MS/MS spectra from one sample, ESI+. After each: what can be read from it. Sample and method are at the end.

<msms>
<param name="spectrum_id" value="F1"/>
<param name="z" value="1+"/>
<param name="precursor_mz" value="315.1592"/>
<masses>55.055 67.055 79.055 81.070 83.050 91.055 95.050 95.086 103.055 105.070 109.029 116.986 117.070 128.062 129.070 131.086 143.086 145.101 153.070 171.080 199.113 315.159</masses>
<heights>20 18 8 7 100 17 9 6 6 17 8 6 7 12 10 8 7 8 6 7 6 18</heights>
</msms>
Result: Ion formula C19H23O4+; adduct and structure open. CE 27.5.

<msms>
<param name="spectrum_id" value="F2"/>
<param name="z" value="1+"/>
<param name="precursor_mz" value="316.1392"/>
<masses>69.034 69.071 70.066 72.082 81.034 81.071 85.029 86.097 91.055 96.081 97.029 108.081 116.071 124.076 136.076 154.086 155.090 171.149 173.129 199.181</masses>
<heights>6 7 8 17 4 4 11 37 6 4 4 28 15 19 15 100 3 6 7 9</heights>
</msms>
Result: Ion formula C14H22NO7+; adduct and structure open. CE 27.5.

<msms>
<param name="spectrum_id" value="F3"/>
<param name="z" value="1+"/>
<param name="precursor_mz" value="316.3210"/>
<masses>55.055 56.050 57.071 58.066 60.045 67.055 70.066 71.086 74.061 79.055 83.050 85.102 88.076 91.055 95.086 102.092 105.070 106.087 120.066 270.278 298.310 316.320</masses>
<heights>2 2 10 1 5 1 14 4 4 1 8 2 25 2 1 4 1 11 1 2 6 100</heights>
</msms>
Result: Ion formula C19H42NO2+; adduct and structure open. CE 27.5.

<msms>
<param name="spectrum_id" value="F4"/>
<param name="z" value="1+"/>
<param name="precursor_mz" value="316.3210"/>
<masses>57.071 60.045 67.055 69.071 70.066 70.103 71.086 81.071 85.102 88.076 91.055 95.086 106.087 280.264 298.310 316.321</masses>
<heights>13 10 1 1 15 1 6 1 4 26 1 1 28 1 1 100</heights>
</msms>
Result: Ion formula C19H42NO2+; adduct and structure open. CE 27.5.

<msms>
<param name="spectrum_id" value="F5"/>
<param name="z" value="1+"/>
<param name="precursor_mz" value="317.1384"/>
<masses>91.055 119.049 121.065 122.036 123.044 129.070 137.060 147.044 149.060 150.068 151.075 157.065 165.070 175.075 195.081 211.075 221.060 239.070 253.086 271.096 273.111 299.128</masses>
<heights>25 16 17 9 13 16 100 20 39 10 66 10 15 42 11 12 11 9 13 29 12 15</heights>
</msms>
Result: Ion C18H21O5+, likely [M+H]+ of C18H20O5; structure open. CE 27.5.

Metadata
Study organism: Platycodon grandiflorus
MS platform: Q Exactive
Study: Reference metabolome of Platycodon grandiflorus, several tissues, redundant spectra removed
